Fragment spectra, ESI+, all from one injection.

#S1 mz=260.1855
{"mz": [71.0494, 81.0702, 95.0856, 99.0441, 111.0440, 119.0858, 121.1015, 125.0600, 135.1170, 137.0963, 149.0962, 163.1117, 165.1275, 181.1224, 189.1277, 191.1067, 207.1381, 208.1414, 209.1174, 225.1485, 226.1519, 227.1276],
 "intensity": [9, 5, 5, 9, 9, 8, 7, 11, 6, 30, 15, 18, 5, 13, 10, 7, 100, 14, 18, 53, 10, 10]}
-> Ion C13H26NO4+, likely [M+NH4]+ of C13H22O4; structure open. Elutes at 3.0 min.
Annotated peaks: 225.1485: C13H21O3+ | 207.1381: C13H19O2+ | 189.1277: C13H17O+ | 181.1224: C11H17O2+ | 165.1275: C11H17O+ | 163.1117: C11H15O+ | 149.0962: C10H13O+ | 137.0963: C9H13O+ | 135.1170: C10H15+ | 125.0600: C7H9O2+ | 121.1015: C9H13+ | 119.0858: C9H11+ | 111.0440: C6H7O2+ | 99.0441: C5H7O2+ | 95.0856: C7H11+ | 81.0702: C6H9+ | 71.0494: C4H7O+

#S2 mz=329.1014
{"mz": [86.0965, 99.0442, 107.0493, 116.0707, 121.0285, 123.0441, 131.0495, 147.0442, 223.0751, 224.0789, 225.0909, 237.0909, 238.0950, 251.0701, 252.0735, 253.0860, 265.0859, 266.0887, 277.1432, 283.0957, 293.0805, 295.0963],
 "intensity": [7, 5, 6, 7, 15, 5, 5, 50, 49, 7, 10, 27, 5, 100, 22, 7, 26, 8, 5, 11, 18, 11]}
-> Composition C18H17O6+; not identified further. Elutes at 3.1 min.
Annotated peaks: 293.0805: C18H13O4+ | 283.0957: C17H15O4+ | 265.0859: C17H13O3+ | 253.0860: C16H13O3+ | 251.0701: C16H11O3+ | 237.0909: C16H13O2+ | 225.0909: C15H13O2+ | 223.0751: C15H11O2+ | 147.0442: C9H7O2+ | 131.0495: C9H7O+ | 123.0441: C7H7O2+ | 121.0285: C7H5O2+ | 107.0493: C7H7O+ | 99.0442: C5H7O2+

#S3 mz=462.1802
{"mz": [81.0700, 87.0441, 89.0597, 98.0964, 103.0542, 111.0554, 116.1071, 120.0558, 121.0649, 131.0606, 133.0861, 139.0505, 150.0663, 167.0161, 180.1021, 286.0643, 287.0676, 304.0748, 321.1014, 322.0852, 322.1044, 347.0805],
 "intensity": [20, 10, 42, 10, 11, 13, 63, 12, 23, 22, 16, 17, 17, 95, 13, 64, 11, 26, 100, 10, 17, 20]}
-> Ion C21H28N5O5S+, likely [M+H]+ of C21H27N5O5S; structure open. Likely class: Benzene and substituted derivatives. Elutes at 3.1 min.
Annotated peaks: 347.0805: C15H15N4O4S+ | 322.0852: C14H16N3O4S+ | 321.1014: C14H17N4O3S+ | 304.0748: C14H14N3O3S+ | 286.0643: C14H12N3O2S+ | 180.1021: C10H14NO2+ | 167.0161: C8H7O2S+ | 150.0663: C7H8N3O+ | 139.0505: C6H7N2O2+ | 131.0606: C8H7N2+ | 121.0649: C8H9O+ | 120.0558: C6H6N3+ | 116.1071: C6H14NO+ | 111.0554: C5H7N2O+ | 103.0542: C8H7+ | 98.0964: C6H12N+ | 87.0441: C4H7O2+ | 81.0700: C6H9+
Ranked candidates for C21H27N5O5S [M+H]+: 4-trans-Hydroxyglipizide, Cc1cnc(C(=O)NCCc2ccc(S(=O)(=O)NC(=O)NC3CCC(O)CC3)cc2)cn1, p=0.48 | 3-cis-Hydroxyglipizide, Cc1cnc(C(=O)NCCc2ccc(S(=O)(=O)NC(=O)NC3CCCC(O)C3)cc2)cn1, p=0.16 | not listed, p=0.36

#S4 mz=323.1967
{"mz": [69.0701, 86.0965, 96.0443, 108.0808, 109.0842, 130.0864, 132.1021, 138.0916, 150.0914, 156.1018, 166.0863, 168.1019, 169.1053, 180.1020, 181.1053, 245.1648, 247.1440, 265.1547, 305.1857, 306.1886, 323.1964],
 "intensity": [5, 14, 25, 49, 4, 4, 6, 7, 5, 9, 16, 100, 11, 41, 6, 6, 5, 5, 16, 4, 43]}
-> Ion formula probably C17H27N2O4+. Elutes at 3.2 min.
Annotated peaks: 323.1964: C17H27N2O4+ precursor | 305.1857: C17H25N2O3+ | 265.1547: C14H21N2O3+ | 247.1440: C14H19N2O2+ | 245.1648: C15H21N2O+ | 180.1020: C10H14NO2+ | 168.1019: C9H14NO2+ | 166.0863: C9H12NO2+ | 156.1018: C8H14NO2+ | 150.0914: C9H12NO+ | 138.0916: C8H12NO+ | 132.1021: C6H14NO2+ | 108.0808: C7H10N+ | 96.0443: C5H6NO+ | 86.0965: C5H12N+ | 69.0701: C5H9+

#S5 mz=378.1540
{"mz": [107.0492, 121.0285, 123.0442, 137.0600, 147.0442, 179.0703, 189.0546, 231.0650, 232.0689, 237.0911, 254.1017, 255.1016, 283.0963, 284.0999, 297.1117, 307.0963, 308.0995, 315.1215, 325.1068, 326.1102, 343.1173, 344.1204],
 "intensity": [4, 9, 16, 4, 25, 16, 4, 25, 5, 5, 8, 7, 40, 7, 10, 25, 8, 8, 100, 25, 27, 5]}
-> Ion C19H24NO7+, likely [M+NH4]+ of C19H20O7; structure open. Elutes at 3.2 min.
Annotated peaks: 343.1173: C19H19O6+ | 325.1068: C19H17O5+ | 315.1215: C18H19O5+ | 307.0963: C19H15O4+ | 297.1117: C18H17O4+ | 283.0963: C17H15O4+ | 255.1016: C16H15O3+ | 254.1017: C12H16NO5+ | 237.0911: C16H13O2+ | 231.0650: C13H11O4+ | 189.0546: C11H9O3+ | 179.0703: C10H11O3+ | 147.0442: C9H7O2+ | 137.0600: C8H9O2+ | 123.0442: C7H7O2+ | 121.0285: C7H5O2+ | 107.0492: C7H7O+

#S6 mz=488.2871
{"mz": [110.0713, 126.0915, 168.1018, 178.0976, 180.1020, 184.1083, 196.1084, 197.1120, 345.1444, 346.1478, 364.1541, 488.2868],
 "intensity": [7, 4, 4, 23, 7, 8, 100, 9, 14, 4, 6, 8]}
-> No confident match or formula. Elutes at 3.2 min.

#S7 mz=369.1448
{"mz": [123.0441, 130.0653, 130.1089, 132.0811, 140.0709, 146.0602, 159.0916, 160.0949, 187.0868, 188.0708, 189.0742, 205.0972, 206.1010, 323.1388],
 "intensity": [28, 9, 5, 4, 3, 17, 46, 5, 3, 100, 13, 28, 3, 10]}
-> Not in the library, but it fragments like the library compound (O=C(CCc1ccccc1)NC(Cc1c[nH]c2ccccc12)C(=O)O) offset by +31.9898 = +O2. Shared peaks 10, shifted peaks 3. Formula C20H20N2O5, [M+H]+. Most simply two more oxygens, position undetermined. The link is tentative. Elutes at 3.3 min.
Annotated peaks: 323.1388: C19H19N2O3+ | 205.0972: C11H13N2O2+ | 188.0708: C11H10NO2+ | 187.0868: C11H11N2O+ | 159.0916: C10H11N2+ | 146.0602: C9H8NO+ | 132.0811: C9H10N+ | 130.0653: C9H8N+ | 123.0441: C7H7O2+

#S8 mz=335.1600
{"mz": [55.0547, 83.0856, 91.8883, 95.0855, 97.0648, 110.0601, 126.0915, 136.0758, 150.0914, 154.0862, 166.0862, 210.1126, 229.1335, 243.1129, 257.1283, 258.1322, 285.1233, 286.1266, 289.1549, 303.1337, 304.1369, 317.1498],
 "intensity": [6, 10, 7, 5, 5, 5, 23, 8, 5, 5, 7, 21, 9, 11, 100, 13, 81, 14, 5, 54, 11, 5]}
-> Ion C17H23N2O5+, likely [M+H]+ of C17H22N2O5; structure open. Elutes at 3.3 min.
Annotated peaks: 317.1498: C17H21N2O4+ | 303.1337: C16H19N2O4+ | 289.1549: C16H21N2O3+ | 285.1233: C16H17N2O3+ | 257.1283: C15H17N2O2+ | 243.1129: C14H15N2O2+ | 229.1335: C14H17N2O+ | 210.1126: C11H16NO3+ | 166.0862: C9H12NO2+ | 154.0862: C8H12NO2+ | 150.0914: C9H12NO+ | 136.0758: C8H10NO+ | 126.0915: C7H12NO+ | 110.0601: C6H8NO+ | 97.0648: C6H9O+ | 95.0855: C7H11+ | 83.0856: C6H11+ | 55.0547: C4H7+

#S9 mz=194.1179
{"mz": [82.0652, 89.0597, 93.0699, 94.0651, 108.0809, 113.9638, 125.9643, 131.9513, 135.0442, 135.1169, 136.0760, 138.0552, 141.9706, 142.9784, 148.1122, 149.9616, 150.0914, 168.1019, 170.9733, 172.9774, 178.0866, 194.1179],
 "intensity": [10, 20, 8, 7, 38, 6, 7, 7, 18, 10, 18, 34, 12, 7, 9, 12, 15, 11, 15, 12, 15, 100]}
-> Ion C11H16NO2+, likely [M+H]+ of C11H15NO2; structure open. Elutes at 3.3 min.
Annotated peaks: 194.1179: C11H16NO2+ precursor | 178.0866: C10H12NO2+ | 168.1019: C9H14NO2+ | 150.0914: C9H12NO+ | 148.1122: C10H14N+ | 138.0552: C7H8NO2+ | 136.0760: C8H10NO+ | 135.1169: C10H15+ | 135.0442: C8H7O2+ | 108.0809: C7H10N+ | 94.0651: C6H8N+ | 93.0699: C7H9+ | 82.0652: C5H8N+
Ranked candidates for C11H15NO2 [M+H]+: 4-(Butylamino)benzoic acid, CCCCNc1ccc(C(=O)O)cc1, p=0.07 | Butyl 4-aminobenzoate, CCCCOC(=O)c1ccc(N)cc1, p=0.04 | not listed, p=0.89

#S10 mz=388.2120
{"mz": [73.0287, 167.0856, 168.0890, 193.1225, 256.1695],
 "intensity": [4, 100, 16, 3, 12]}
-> Composition C22H30NO5+; not identified further. Elutes at 3.4 min.
Annotated peaks: 256.1695: C17H22NO+ | 167.0856: C13H11+ | 73.0287: C3H5O2+

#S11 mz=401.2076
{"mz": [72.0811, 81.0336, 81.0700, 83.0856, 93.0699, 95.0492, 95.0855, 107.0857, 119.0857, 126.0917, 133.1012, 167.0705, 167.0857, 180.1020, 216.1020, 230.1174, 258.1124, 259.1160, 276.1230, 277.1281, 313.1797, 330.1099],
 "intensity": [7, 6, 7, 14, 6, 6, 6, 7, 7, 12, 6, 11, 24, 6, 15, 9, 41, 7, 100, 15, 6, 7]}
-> Composition C22H29N2O5+; not identified further. Elutes at 3.5 min.
Annotated peaks: 313.1797: C20H25O3+ | 276.1230: C15H18NO4+ | 258.1124: C15H16NO3+ | 230.1174: C14H16NO2+ | 216.1020: C13H14NO2+ | 180.1020: C10H14NO2+ | 167.0857: C13H11+ | 167.0705: C9H11O3+ | 133.1012: C10H13+ | 126.0917: C7H12NO+ | 119.0857: C9H11+ | 107.0857: C8H11+ | 95.0855: C7H11+ | 95.0492: C6H7O+ | 93.0699: C7H9+ | 83.0856: C6H11+ | 81.0700: C6H9+ | 81.0336: C5H5O+ | 72.0811: C4H10N+

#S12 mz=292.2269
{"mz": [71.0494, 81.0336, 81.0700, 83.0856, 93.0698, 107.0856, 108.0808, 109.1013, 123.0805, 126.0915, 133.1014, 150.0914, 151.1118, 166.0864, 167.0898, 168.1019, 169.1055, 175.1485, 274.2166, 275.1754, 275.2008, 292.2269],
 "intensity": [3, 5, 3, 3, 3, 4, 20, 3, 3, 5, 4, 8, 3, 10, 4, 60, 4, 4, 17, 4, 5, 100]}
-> Composition C18H30NO2+; not identified further. Elutes at 3.5 min.
Annotated peaks: 292.2269: C18H30NO2+ precursor | 275.2008: C18H27O2+ | 274.2166: C18H28NO+ | 175.1485: C13H19+ | 168.1019: C9H14NO2+ | 166.0864: C9H12NO2+ | 151.1118: C10H15O+ | 150.0914: C9H12NO+ | 133.1014: C10H13+ | 126.0915: C7H12NO+ | 123.0805: C8H11O+ | 109.1013: C8H13+ | 108.0808: C7H10N+ | 107.0856: C8H11+ | 93.0698: C7H9+ | 83.0856: C6H11+ | 81.0700: C6H9+ | 81.0336: C5H5O+ | 71.0494: C4H7O+

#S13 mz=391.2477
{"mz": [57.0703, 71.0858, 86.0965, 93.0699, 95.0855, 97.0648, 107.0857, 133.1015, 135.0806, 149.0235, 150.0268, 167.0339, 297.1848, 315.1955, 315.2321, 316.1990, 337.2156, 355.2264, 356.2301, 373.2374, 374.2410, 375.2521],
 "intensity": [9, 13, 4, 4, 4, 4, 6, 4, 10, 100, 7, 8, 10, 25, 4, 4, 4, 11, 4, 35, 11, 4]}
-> Composition C23H35O5+; not identified further. Elutes at 3.5 min.
Annotated peaks: 373.2374: C23H33O4+ | 355.2264: C23H31O3+ | 315.1955: C20H27O3+ | 297.1848: C20H25O2+ | 167.0339: C8H7O4+ | 149.0235: C8H5O3+ | 135.0806: C9H11O+ | 107.0857: C8H11+ | 93.0699: C7H9+ | 71.0858: C5H11+ | 57.0703: C4H9+

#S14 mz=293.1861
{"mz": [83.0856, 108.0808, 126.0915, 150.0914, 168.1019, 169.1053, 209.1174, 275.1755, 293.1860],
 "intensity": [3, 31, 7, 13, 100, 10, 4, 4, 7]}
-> Composition C16H25N2O3+; not identified further. Elutes at 3.5 min.
Annotated peaks: 293.1860: C16H25N2O3+ precursor | 168.1019: C9H14NO2+ | 150.0914: C9H12NO+ | 126.0915: C7H12NO+ | 108.0808: C7H10N+

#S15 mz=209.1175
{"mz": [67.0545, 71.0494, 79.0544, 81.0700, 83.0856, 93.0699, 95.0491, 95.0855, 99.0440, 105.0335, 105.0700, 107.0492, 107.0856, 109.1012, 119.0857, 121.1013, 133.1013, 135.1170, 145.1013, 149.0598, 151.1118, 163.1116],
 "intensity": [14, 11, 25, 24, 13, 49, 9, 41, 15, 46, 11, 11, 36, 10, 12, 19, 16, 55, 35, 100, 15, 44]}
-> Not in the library, but it fragments like Dihydroactinidiolide (CC1(C)CCCC2(C)OC(=O)C=C12) offset by +27.9949 = +CO. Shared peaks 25, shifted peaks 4. Likely C12H16O3, observed as [M+H]+. The formula is firmer than the structure. Elutes at 3.5 min.
Annotated peaks: 163.1116: C11H15O+ | 149.0598: C9H9O2+ | 145.1013: C11H13+ | 135.1170: C10H15+ | 121.1013: C9H13+ | 119.0857: C9H11+ | 109.1012: C8H13+ | 107.0856: C8H11+ | 107.0492: C7H7O+ | 105.0700: C8H9+ | 105.0335: C7H5O+ | 95.0855: C7H11+ | 95.0491: C6H7O+ | 93.0699: C7H9+ | 81.0700: C6H9+ | 79.0544: C6H7+ | 71.0494: C4H7O+ | 67.0545: C5H7+

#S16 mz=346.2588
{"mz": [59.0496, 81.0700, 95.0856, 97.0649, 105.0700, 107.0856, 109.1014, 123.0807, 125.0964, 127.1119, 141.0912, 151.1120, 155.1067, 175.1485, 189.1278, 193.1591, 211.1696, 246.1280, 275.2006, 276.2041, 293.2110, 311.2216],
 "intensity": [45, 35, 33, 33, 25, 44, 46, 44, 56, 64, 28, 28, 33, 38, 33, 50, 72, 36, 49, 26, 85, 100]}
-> Composition C18H36NO5+; not identified further. Elutes at 3.6 min.
Annotated peaks: 311.2216: C18H31O4+ | 293.2110: C18H29O3+ | 275.2006: C18H27O2+ | 211.1696: C13H23O2+ | 189.1278: C13H17O+ | 175.1485: C13H19+ | 155.1067: C9H15O2+ | 151.1120: C10H15O+ | 141.0912: C8H13O2+ | 127.1119: C8H15O+ | 125.0964: C8H13O+ | 123.0807: C8H11O+ | 109.1014: C8H13+ | 107.0856: C8H11+ | 105.0700: C8H9+ | 97.0649: C6H9O+ | 95.0856: C7H11+ | 81.0700: C6H9+ | 59.0496: C3H7O+

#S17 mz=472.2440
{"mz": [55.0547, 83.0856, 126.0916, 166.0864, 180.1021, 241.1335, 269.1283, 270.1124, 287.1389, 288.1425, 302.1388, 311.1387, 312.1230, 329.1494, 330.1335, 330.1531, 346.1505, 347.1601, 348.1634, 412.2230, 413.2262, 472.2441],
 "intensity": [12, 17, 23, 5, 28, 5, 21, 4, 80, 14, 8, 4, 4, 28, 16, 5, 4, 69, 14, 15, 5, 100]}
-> Ion C25H34N3O6+, likely [M+H]+ of C25H33N3O6; structure open. Likely class: Tetrapyrroles and derivatives. Elutes at 3.6 min.
Annotated peaks: 472.2441: C25H34N3O6+ precursor | 412.2230: C23H30N3O4+ | 347.1601: C18H23N2O5+ | 330.1335: C18H20NO5+ | 329.1494: C18H21N2O4+ | 312.1230: C18H18NO4+ | 311.1387: C18H19N2O3+ | 302.1388: C17H20NO4+ | 287.1389: C16H19N2O3+ | 270.1124: C16H16NO3+ | 269.1283: C16H17N2O2+ | 241.1335: C15H17N2O+ | 180.1021: C10H14NO2+ | 166.0864: C9H12NO2+ | 126.0916: C7H12NO+ | 83.0856: C6H11+ | 55.0547: C4H7+

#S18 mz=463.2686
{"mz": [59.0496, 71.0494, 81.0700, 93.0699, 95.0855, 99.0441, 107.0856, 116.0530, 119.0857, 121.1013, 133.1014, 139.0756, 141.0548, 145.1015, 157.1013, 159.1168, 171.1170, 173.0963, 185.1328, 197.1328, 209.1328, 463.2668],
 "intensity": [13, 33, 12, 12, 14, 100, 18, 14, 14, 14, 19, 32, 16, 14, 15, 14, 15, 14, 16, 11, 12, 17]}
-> Composition C26H39O7+; not identified further. Elutes at 3.6 min.
Annotated peaks: 463.2668: C26H39O7+ precursor | 209.1328: C16H17+ | 197.1328: C15H17+ | 185.1328: C14H17+ | 173.0963: C12H13O+ | 171.1170: C13H15+ | 159.1168: C12H15+ | 157.1013: C12H13+ | 145.1015: C11H13+ | 141.0548: C7H9O3+ | 139.0756: C8H11O2+ | 133.1014: C10H13+ | 121.1013: C9H13+ | 119.0857: C9H11+ | 107.0856: C8H11+ | 99.0441: C5H7O2+ | 95.0855: C7H11+ | 93.0699: C7H9+ | 81.0700: C6H9+ | 71.0494: C4H7O+ | 59.0496: C3H7O+

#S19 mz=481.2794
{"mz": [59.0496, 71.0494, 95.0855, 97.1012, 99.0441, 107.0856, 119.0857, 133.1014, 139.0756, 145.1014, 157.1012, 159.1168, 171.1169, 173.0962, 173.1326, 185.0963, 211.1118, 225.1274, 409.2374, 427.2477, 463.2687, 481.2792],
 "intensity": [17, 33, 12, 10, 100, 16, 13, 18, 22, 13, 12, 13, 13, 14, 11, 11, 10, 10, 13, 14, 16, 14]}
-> Ion formula probably C26H41O8+. Elutes at 3.6 min.
Annotated peaks: 481.2792: C26H41O8+ precursor | 463.2687: C26H39O7+ | 427.2477: C26H35O5+ | 409.2374: C26H33O4+ | 225.1274: C16H17O+ | 211.1118: C15H15O+ | 185.0963: C13H13O+ | 173.1326: C13H17+ | 173.0962: C12H13O+ | 171.1169: C13H15+ | 159.1168: C12H15+ | 157.1012: C12H13+ | 145.1014: C11H13+ | 139.0756: C8H11O2+ | 133.1014: C10H13+ | 119.0857: C9H11+ | 107.0856: C8H11+ | 99.0441: C5H7O2+ | 97.1012: C7H13+ | 95.0855: C7H11+ | 71.0494: C4H7O+ | 59.0496: C3H7O+

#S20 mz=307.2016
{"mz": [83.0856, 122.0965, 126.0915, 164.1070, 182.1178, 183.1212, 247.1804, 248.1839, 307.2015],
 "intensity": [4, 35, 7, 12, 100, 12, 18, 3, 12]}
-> Ion formula probably C17H27N2O3+. Elutes at 3.6 min.
Annotated peaks: 307.2015: C17H27N2O3+ precursor | 247.1804: C15H23N2O+ | 182.1178: C10H16NO2+ | 164.1070: C10H14NO+ | 126.0915: C7H12NO+ | 122.0965: C8H12N+ | 83.0856: C6H11+

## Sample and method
Sample origin: Homo sapiens
MS platform: Q Exactive
Clinical group: schizophrenia
Material: stool
Method: positive mode, Q Exactive
Study: Schizophrenia and aging study
Repository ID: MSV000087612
